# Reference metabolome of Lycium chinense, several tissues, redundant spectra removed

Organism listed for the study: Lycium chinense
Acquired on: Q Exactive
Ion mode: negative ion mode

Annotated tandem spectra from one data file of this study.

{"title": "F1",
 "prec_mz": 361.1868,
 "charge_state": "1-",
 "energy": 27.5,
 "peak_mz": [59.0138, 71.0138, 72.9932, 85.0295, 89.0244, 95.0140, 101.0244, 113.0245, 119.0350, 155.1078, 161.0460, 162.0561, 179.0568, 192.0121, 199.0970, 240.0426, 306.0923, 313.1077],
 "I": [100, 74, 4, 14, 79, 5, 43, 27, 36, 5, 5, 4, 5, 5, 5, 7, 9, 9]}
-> Composition C17H29O8-; not identified further.
Assigned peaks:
- 59.0138 C2H3O2-
- 71.0138 C3H3O2-
- 72.9932 C2HO3-
- 85.0295 C4H5O2-
- 89.0244 C3H5O3-
- 95.0140 C5H3O2-
- 101.0244 C4H5O3-
- 113.0245 C5H5O3-
- 119.0350 C4H7O4-
- 155.1078 C9H15O2-
- 161.0460 C6H9O5-
- 179.0568 C6H11O6- (loss of C11H18O2)

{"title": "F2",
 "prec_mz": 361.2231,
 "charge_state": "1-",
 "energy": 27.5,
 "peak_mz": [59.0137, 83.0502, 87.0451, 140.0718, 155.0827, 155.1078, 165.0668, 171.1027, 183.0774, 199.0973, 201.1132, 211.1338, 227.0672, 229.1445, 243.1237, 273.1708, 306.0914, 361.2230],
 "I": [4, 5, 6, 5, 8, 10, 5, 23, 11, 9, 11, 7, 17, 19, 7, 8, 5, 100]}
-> Composition C18H33O7-; not identified further.
Assigned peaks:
- 59.0137 C2H3O2-
- 83.0502 C5H7O-
- 87.0451 C4H7O2-
- 155.1078 C9H15O2-
- 171.1027 C9H15O3- (loss of C9H18O4)
- 199.0973 C10H15O4- (loss of C8H18O3)
- 201.1132 C10H17O4- (loss of C8H16O3)
- 211.1338 C12H19O3- (loss of C6H14O4)
- 229.1445 C12H21O4- (loss of C6H12O3)
- 243.1237 C12H19O5- (loss of C6H14O2)
- 273.1708 C14H25O5- (loss of C4H8O2)
- 361.2230 C18H33O7- precursor

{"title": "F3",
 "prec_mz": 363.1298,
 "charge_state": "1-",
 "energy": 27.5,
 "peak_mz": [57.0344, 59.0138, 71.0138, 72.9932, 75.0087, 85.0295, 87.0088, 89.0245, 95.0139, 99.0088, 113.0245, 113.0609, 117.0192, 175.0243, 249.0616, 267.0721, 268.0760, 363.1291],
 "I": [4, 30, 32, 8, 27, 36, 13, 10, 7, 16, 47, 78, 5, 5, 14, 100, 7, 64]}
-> Ion C15H23O10-, likely [M-H]- of C15H24O10; structure open.
Assigned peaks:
- 59.0138 C2H3O2-
- 71.0138 C3H3O2-
- 72.9932 C2HO3-
- 75.0087 C2H3O3-
- 85.0295 C4H5O2-
- 87.0088 C3H3O3-
- 89.0245 C3H5O3-
- 95.0139 C5H3O2-
- 99.0088 C4H3O3-
- 113.0245 C5H5O3-
- 113.0609 C6H9O2-
- 117.0192 C4H5O4-
- 249.0616 C9H13O8- (loss of C6H10O2)
- 267.0721 C9H15O9- (loss of C6H8O)
- 363.1291 C15H23O10- precursor

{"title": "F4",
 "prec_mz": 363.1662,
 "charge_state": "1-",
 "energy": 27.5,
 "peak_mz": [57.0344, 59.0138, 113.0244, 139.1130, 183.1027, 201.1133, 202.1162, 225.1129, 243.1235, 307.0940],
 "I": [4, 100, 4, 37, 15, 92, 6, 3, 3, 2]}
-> Composition C16H27O9-; not identified further.
Assigned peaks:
- 59.0138 C2H3O2-
- 139.1130 C9H15O-
- 183.1027 C10H15O3- (loss of C6H12O6)
- 201.1133 C10H17O4- (loss of C6H10O5)

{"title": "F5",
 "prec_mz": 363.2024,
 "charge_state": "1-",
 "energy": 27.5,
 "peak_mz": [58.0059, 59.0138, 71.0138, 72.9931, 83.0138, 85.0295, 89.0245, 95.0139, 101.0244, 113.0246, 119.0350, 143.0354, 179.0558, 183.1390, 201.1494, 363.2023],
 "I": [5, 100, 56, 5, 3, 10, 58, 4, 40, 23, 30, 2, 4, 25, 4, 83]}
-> Composition C17H31O8-; not identified further.
Assigned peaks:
- 59.0138 C2H3O2-
- 71.0138 C3H3O2-
- 72.9931 C2HO3-
- 85.0295 C4H5O2-
- 89.0245 C3H5O3-
- 95.0139 C5H3O2-
- 101.0244 C4H5O3-
- 113.0246 C5H5O3-
- 119.0350 C4H7O4-
- 179.0558 C6H11O6- (loss of C11H20O2)
- 183.1390 C11H19O2- (loss of C6H12O6)
- 201.1494 C11H21O3- (loss of C6H10O5)
- 363.2023 C17H31O8- precursor

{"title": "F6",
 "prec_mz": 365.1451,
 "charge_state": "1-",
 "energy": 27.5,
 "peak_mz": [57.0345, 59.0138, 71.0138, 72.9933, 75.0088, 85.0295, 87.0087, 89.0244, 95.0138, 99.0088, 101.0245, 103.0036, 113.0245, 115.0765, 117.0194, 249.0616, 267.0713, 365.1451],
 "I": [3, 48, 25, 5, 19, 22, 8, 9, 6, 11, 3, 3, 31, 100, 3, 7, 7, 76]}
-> Ion C15H25O10-, likely [M-H]- of C15H26O10; structure open. Likely class: Fatty Acyls.
Assigned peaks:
- 59.0138 C2H3O2-
- 71.0138 C3H3O2-
- 72.9933 C2HO3-
- 75.0088 C2H3O3-
- 85.0295 C4H5O2-
- 87.0087 C3H3O3-
- 89.0244 C3H5O3-
- 95.0138 C5H3O2-
- 99.0088 C4H3O3-
- 113.0245 C5H5O3-
- 115.0765 C6H11O2-
- 249.0616 C9H13O8- (loss of C6H12O2)
- 365.1451 C15H25O10- precursor

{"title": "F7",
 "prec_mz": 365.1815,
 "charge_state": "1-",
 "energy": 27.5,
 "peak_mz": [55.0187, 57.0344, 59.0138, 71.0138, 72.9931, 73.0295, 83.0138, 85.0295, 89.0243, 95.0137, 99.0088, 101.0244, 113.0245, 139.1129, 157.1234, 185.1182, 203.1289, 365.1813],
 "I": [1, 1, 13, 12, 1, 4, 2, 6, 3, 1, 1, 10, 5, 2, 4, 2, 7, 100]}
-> Composition C16H29O9-; not identified further.
Assigned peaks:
- 55.0187 C3H3O-
- 57.0344 C3H5O-
- 59.0138 C2H3O2-
- 71.0138 C3H3O2-
- 72.9931 C2HO3-
- 73.0295 C3H5O2-
- 83.0138 C4H3O2-
- 85.0295 C4H5O2-
- 89.0243 C3H5O3-
- 95.0137 C5H3O2-
- 99.0088 C4H3O3-
- 101.0244 C4H5O3-
- 113.0245 C5H5O3-
- 139.1129 C9H15O-
- 157.1234 C9H17O2-
- 185.1182 C10H17O3- (loss of C6H12O6)
- 203.1289 C10H19O4- (loss of C6H10O5)
- 365.1813 C16H29O9- precursor

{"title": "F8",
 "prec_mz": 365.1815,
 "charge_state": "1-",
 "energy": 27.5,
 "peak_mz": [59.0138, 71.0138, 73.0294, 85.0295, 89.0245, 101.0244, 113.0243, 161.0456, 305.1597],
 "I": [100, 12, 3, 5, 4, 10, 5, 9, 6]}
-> Composition C16H29O9-; not identified further.
Assigned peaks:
- 59.0138 C2H3O2-
- 71.0138 C3H3O2-
- 85.0295 C4H5O2-
- 89.0245 C3H5O3-
- 101.0244 C4H5O3-
- 113.0243 C5H5O3-
- 161.0456 C6H9O5-

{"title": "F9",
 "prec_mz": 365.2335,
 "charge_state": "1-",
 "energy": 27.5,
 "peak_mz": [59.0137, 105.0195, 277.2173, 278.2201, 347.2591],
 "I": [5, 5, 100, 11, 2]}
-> Ion C21H33O5-, likely [M-H]- of C21H34O5; structure open.
Assigned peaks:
- 59.0137 C2H3O2-
- 105.0195 C3H5O4-
- 277.2173 C18H29O2- (loss of C3H4O3)

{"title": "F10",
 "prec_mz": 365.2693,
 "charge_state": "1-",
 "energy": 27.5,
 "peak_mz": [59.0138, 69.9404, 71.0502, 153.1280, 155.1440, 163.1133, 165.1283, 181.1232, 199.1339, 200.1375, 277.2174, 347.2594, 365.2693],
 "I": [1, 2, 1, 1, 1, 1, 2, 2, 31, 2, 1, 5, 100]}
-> Composition C22H37O4-; not identified further.
Assigned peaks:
- 155.1440 C10H19O-
- 165.1283 C11H17O-
- 181.1232 C11H17O2- (loss of C11H20O2)
- 199.1339 C11H19O3- (loss of C11H18O)
- 277.2174 C18H29O2- (loss of C4H8O2)
- 347.2594 C22H35O3- (loss of H2O)
- 365.2693 C22H37O4- precursor

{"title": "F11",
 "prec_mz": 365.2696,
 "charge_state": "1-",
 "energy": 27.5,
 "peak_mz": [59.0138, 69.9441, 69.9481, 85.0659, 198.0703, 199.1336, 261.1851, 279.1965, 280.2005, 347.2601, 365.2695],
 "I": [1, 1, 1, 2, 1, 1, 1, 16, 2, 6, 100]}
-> Composition C22H37O4-; not identified further.
Assigned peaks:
- 59.0138 C2H3O2-
- 85.0659 C5H9O-
- 279.1965 C17H27O3- (loss of C5H10O)
- 347.2601 C22H35O3- (loss of H2O)
- 365.2695 C22H37O4- precursor

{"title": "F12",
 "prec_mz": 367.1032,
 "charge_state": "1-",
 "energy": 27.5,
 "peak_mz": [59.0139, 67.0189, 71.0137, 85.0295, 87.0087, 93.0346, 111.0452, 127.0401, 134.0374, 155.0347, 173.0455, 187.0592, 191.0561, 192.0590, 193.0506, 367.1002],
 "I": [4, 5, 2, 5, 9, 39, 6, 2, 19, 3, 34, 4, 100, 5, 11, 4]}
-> Neutral formula C17H20O9 ([M-H]-); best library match 3-O-Feruloylquinic acid, SMILES COc1cc(C=CC(=O)OC2CC(O)(C(=O)O)CC(O)C2O)ccc1O. Belongs to Organic oxygen compounds > Organooxygen compounds.
Assigned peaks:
- 59.0139 C2H3O2- acetate or sugar cross-ring ion
- 67.0189 C4H3O-
- 71.0137 C3H3O2-
- 85.0295 C4H5O2-
- 87.0087 C3H3O3-
- 93.0346 C6H5O-
- 111.0452 C6H7O2-
- 127.0401 C6H7O3-
- 134.0374 C8H6O2-•
- 155.0347 C7H7O4-
- 173.0455 C7H9O5- (piece *C1CC(O)(C(=O)O)CC(O)C1O)
- 191.0561 C7H11O6- quinate
- 193.0506 C10H9O4- (piece *OC(=O)C=Cc1ccc(O)c(OC)c1)
- 367.1002 C17H19O9- precursor
